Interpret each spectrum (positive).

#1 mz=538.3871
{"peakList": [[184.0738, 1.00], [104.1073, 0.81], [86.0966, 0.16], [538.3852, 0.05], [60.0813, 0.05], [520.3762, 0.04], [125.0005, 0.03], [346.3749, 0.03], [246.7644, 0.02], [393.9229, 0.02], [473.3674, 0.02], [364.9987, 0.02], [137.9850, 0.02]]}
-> LPC 19:0, C27H56NO7P, [M+H]+; lysophosphatidylcholine by its class-specific fragments. Branching and the place of the chain on the backbone are not determined. It comes off at 431 s.
Assigned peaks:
538.3852 precursor
184.0738 C5H15NO4P+
104.1073 C5H14NO+
86.0966 C5H12N+
60.0813 C3H10N+

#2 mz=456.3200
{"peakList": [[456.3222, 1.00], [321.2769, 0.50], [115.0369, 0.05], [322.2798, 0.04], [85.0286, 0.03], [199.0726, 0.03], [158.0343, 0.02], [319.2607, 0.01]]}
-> Unassigned. It comes off at 435 s.

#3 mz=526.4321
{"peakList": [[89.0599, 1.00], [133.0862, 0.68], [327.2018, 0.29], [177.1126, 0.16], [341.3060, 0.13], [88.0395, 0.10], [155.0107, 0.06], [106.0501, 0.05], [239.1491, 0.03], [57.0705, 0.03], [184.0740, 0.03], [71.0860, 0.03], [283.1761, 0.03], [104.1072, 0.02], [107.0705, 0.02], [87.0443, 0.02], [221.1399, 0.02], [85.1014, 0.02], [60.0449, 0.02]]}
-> C27H60NO8+; most likely C27H56O8 as [M+NH4]+. No structure assigned. Likely class: Organooxygen compounds. Confidence 0.97. It comes off at 442 s.
Chance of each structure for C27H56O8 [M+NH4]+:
CCCCCCCCCCCCCOCCOCCOCCOCCOCCOCCOCCO (0.19)
CCCCCCCCCCCC(C)OCCOCCOCCOCCOCCOCCOCCO (in silico) (0.10)
none of these (0.71)
Assigned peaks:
327.2018 C14H31O8+

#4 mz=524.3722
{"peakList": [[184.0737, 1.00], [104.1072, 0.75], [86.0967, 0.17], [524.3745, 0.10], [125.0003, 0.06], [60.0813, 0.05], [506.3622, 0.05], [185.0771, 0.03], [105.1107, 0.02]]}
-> Level 3: LPC 18:0 | C26H54NO7P | [M+H]+. The spectrum gives chain length, not branching or attachment site. It comes off at 433 s.
Assigned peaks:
524.3745 precursor
506.3622 C26H53NO6P+ (H2O lost)
184.0737 C5H15NO4P+
125.0003 C2H6O4P+
104.1072 C5H14NO+
86.0967 C5H12N+
60.0813 C3H10N+

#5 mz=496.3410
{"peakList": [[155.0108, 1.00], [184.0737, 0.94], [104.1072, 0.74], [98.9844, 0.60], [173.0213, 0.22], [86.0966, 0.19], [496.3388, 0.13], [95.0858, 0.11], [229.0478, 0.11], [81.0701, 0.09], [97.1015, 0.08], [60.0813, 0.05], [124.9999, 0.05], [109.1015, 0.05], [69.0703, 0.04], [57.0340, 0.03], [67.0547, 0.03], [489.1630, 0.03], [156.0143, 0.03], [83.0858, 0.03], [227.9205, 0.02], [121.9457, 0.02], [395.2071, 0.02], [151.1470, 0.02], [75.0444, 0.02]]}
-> [M+H]+ of LPC 16:0, C24H50NO7P (rule-based lipid annotation). It comes off at 431 s.
Assigned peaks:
496.3388 precursor
229.0478 C6H14O7P+
184.0737 C5H15NO4P+
173.0213 C3H10O6P+
155.0108 C3H8O5P+
124.9999 C2H6O4P+
109.1015 C8H13+
104.1072 C5H14NO+
98.9844 H4O4P+
97.1015 C7H13+
95.0858 C7H11+
86.0966 C5H12N+
81.0701 C6H9+
69.0703 C5H9+
60.0813 C3H10N+

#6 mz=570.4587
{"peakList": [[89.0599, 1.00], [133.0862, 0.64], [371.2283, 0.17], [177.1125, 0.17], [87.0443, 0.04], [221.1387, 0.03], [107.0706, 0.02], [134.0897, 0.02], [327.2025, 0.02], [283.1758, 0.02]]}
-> C29H64NO9+; most likely C29H60O9 as [M+NH4]+. No structure assigned. Likely class: Organooxygen compounds. Confidence 0.96. It comes off at 439 s.
Chance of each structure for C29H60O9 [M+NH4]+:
CCCCCCCCCCCC(C)OCCOCCOCCOCCOCCOCCOCCOCCO (0.26)
CCCCCCCCCCCCCOCCOCCOCCOCCOCCOCCOCCOCCO (0.14)
CCCCCCCCCCC(CC)OCCOCCOCCOCCOCCOCCOCCOCCO (in silico) (0.04)
CCCCCCC(CCCCCC)OCCOCCOCCOCCOCCOCCOCCOCCO (in silico) (0.03)
none of these (0.53)
Assigned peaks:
371.2283 C16H35O9+
177.1125 C8H17O4+
133.0862 C6H13O3+
89.0599 C4H9O2+
87.0443 C4H7O2+

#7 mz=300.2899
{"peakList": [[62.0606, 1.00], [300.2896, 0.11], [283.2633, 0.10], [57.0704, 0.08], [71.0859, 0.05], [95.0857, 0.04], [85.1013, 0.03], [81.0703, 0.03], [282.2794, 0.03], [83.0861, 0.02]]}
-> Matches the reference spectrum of Palmitoylethanolamide. Formula C18H37NO2, ion [M+H]+, structure CCCCCCCCCCCCCCCC(=O)NCCO. Branching and double-bond position are not determined by this spectrum. Class: Organic acids and derivatives > Carboximidic acids and derivatives. It comes off at 434 s.
Assigned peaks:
300.2896 precursor
283.2633 C18H35O2+ (NH3 lost)
282.2794 C18H36NO+ (H2O lost)
95.0857 C7H11+
85.1013 C6H13+
83.0861 C6H11+
81.0703 C6H9+
71.0859 C5H11+
62.0606 C2H8NO+
57.0704 C4H9+

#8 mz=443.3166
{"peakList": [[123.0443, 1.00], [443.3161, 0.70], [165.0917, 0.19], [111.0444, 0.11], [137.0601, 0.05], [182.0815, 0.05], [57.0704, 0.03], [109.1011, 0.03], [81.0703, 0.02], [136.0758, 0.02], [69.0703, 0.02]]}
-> C28H43O4+; most likely C28H42O4 as [M+H]+. No structure assigned. Likely class: Phenols. Confidence 0.93. It comes off at 428 s.
Chance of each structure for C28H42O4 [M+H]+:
5-[16-(3,5-dihydroxyphenyl)hexadecyl]benzene-1,3-diol, Oc1cc(O)cc(CCCCCCCCCCCCCCCCc2cc(O)cc(O)c2)c1 (in silico) (0.20)
none of these (0.80)
Assigned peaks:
443.3161 precursor
165.0917 C10H13O2+
137.0601 C8H9O2+
123.0443 C7H7O2+
111.0444 C6H7O2+

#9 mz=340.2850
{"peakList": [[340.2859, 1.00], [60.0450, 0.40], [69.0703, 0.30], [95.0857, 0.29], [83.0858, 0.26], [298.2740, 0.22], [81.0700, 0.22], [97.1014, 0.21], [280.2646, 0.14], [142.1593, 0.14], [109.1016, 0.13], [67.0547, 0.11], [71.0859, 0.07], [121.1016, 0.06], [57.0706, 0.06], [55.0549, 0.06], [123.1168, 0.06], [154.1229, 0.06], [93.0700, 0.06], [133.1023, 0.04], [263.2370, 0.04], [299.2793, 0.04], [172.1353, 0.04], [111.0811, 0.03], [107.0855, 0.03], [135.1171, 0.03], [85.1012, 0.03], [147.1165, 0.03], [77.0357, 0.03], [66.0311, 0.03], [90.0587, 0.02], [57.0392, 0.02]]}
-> Ion formula C20H38NO3+; adduct and structure open. Confidence 1.00. It comes off at 432 s.
Assigned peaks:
340.2859 precursor
298.2740 C18H36NO2+ (C2H2O lost)
280.2646 C18H34NO+ (C2H4O2 lost)
263.2370 C18H31O+ (C2H7NO2 lost)
154.1229 C9H16NO+
147.1165 C11H15+
142.1593 C9H20N+
135.1171 C10H15+
133.1023 C10H13+
123.1168 C9H15+
121.1016 C9H13+
111.0811 C7H11O+
109.1016 C8H13+
107.0855 C8H11+
97.1014 C7H13+
95.0857 C7H11+
93.0700 C7H9+
85.1012 C6H13+
83.0858 C6H11+
81.0700 C6H9+
71.0859 C5H11+
69.0703 C5H9+
67.0547 C5H7+
60.0450 C2H6NO+
57.0706 C4H9+
55.0549 C4H7+

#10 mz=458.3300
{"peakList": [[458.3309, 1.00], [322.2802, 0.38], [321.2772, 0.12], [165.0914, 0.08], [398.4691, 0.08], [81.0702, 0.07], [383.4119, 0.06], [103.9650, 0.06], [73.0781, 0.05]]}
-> Not annotated. It comes off at 434 s.

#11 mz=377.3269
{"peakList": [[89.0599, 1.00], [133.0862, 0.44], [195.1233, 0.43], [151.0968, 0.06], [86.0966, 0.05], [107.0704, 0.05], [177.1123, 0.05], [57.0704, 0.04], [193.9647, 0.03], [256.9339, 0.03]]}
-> C21H45O5+; most likely C21H44O5 as [M+H]+. No structure assigned. Likely class: Organooxygen compounds. Confidence 0.98. It comes off at 444 s.
Chance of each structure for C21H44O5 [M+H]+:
2-[2-[2-(2-tridecoxyethoxy)ethoxy]ethoxy]ethanol, CCCCCCCCCCCCCOCCOCCOCCOCCO (0.46)
none of these (0.54)
Assigned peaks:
195.1233 C8H19O5+
151.0968 C6H15O4+
107.0704 C4H11O3+

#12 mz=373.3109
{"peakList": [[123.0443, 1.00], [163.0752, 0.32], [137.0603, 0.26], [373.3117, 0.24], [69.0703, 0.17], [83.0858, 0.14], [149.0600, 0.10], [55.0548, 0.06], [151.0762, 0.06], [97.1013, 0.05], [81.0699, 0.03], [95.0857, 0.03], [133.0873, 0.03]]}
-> Ion formula C25H41O2+; adduct and structure open. Another ion of the same compound would help confirm this. Confidence 0.90. It comes off at 444 s.
Assigned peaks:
373.3117 precursor
163.0752 C10H11O2+
151.0762 C9H11O2+
149.0600 C9H9O2+
137.0603 C8H9O2+
123.0443 C7H7O2+
97.1013 C7H13+
83.0858 C6H11+
69.0703 C5H9+
55.0548 C4H7+

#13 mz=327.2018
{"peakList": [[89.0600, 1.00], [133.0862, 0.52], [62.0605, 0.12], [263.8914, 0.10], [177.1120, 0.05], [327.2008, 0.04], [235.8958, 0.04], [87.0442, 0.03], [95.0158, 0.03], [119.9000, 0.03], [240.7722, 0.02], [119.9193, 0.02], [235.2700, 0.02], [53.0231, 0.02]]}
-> Best structure, with high confidence: heptaethylene glycol, OCCOCCOCCOCCOCCOCCOCCO (C14H30O8, [M+H]+). Likely class: Organooxygen compounds. Confidence 0.95. It comes off at 442 s.
Chance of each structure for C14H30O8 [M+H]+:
heptaethylene glycol, OCCOCCOCCOCCOCCOCCOCCO (0.95)
none of these (0.05)
Assigned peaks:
327.2008 precursor
177.1120 C8H17O4+ (*CCOCCOCCOCCO)
133.0862 C6H13O3+ (*CCOCCOCCO)
89.0600 C4H9O2+ (*CCOCCO)

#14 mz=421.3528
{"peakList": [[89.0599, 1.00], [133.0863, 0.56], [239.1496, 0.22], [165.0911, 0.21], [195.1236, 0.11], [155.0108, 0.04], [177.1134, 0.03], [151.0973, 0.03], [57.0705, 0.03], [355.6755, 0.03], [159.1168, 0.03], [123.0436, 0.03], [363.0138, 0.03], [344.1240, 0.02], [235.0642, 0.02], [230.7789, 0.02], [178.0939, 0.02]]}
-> C23H49O6+; most likely C23H48O6 as [M+H]+. No structure assigned. Likely class: Organooxygen compounds. Confidence 0.97. It comes off at 444 s.
Chance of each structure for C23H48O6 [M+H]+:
2-[2-[2-[2-(2-tridecoxyethoxy)ethoxy]ethoxy]ethoxy]ethanol, CCCCCCCCCCCCCOCCOCCOCCOCCOCCO (0.16)
CCCCCCCCCCCC(C)OCCOCCOCCOCCOCCO (in silico) (0.08)
none of these (0.76)
Assigned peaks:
239.1496 C10H23O6+
195.1236 C8H19O5+
165.0911 C10H13O2+

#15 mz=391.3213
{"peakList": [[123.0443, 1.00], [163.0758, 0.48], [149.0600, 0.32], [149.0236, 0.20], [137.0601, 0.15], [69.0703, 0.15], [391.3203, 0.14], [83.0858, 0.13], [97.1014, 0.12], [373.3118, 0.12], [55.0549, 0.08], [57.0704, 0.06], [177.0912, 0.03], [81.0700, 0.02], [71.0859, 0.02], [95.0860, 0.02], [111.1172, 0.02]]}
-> Ion formula C25H43O3+; adduct and structure open. Likely class: Fatty Acyls. Confidence 1.00. It comes off at 443 s.
Chance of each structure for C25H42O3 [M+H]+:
1-(3,5-dihydroxyphenyl)nonadecan-2-one, CCCCCCCCCCCCCCCCCC(=O)Cc1cc(O)cc(O)c1 (0.10)
OCCCCCCCCCCC=CCCCCCCCc1cc(O)cc(O)c1 (in silico) (0.03)
none of these (0.87)
Assigned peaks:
391.3203 precursor
373.3118 C25H41O2+ (H2O lost)
163.0758 C10H11O2+
149.0600 C9H9O2+
137.0601 C8H9O2+
123.0443 C7H7O2+
97.1014 C7H13+
83.0858 C6H11+
69.0703 C5H9+
57.0704 C4H9+
55.0549 C4H7+

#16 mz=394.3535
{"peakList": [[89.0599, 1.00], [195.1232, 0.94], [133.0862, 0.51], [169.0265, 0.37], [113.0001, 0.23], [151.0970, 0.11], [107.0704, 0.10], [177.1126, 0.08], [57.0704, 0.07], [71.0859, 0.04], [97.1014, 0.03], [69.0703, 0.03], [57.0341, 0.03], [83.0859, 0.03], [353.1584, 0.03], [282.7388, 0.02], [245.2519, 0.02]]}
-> C21H48NO5+; most likely C21H44O5 as [M+NH4]+. No structure assigned. Likely class: Organooxygen compounds. Confidence 0.96. It comes off at 446 s.
Chance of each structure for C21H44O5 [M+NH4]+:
2-[2-[2-(2-tridecoxyethoxy)ethoxy]ethoxy]ethanol, CCCCCCCCCCCCCOCCOCCOCCOCCO (0.13)
2-[2-[2-(2-tridecan-7-yloxyethoxy)ethoxy]ethoxy]ethanol, CCCCCCC(CCCCCC)OCCOCCOCCOCCO (0.06)
CCCCCCCCCCCC(C)OCCOCCOCCOCCO (in silico) (0.04)
none of these (0.77)
Assigned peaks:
195.1232 C8H19O5+
151.0970 C6H15O4+
107.0704 C4H11O3+
57.0704 C4H9+

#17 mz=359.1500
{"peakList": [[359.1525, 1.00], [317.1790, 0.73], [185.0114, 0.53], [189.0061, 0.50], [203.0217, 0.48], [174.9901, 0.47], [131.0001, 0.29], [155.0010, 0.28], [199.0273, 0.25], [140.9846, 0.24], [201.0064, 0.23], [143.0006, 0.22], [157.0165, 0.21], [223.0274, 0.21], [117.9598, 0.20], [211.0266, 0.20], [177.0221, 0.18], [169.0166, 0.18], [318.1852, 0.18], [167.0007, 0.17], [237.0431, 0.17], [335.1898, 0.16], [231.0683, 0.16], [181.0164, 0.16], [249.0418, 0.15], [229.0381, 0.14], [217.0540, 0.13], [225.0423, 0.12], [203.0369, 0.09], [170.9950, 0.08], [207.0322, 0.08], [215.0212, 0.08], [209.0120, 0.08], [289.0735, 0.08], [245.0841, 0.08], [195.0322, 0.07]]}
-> Not annotated. It comes off at 447 s.

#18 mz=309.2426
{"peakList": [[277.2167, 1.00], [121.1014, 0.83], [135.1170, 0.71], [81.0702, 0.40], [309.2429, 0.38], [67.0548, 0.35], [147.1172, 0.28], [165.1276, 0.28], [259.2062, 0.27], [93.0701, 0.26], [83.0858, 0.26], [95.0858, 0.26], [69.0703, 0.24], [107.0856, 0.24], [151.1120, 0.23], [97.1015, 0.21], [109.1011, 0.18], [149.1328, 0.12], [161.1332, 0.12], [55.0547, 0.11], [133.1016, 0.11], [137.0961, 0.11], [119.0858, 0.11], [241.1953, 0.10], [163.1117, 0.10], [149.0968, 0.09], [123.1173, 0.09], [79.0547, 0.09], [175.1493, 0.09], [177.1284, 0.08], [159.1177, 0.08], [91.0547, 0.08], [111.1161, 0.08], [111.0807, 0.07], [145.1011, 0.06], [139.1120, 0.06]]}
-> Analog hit: FA 18:1;O methyl ester | [M+H-H2O]+ | delta +13.9793 | +O -H2. 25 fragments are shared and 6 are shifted. That gives C19H33O3+. Most simply CH2 oxidized to a carbonyl, position undetermined. The formula is firmer than the structure. It comes off at 428 s.
Assigned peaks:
309.2429 precursor
277.2167 C18H29O2+ (CH4O lost)
259.2062 C18H27O+ (CH6O2 lost)
177.1284 C12H17O+
175.1493 C13H19+
165.1276 C11H17O+
163.1117 C11H15O+
161.1332 C12H17+
151.1120 C10H15O+
149.1328 C11H17+
149.0968 C10H13O+
147.1172 C11H15+
139.1120 C9H15O+
137.0961 C9H13O+
135.1170 C10H15+
133.1016 C10H13+
123.1173 C9H15+
121.1014 C9H13+
119.0858 C9H11+
111.1161 C8H15+
111.0807 C7H11O+
109.1011 C8H13+
107.0856 C8H11+
97.1015 C7H13+
95.0858 C7H11+
93.0701 C7H9+
91.0547 C7H7+
83.0858 C6H11+
81.0702 C6H9+
79.0547 C6H7+
69.0703 C5H9+
67.0548 C5H7+
55.0547 C4H7+

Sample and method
Sample origin: Mus musculus
Mass spectrometer: Q Exactive
Sample: material: caecum; method: reverse phase C18, positive ESI, Q Exactive; extract: methanol-water (1:1)
Data set: ABX 3D Mouse Plates 1-16
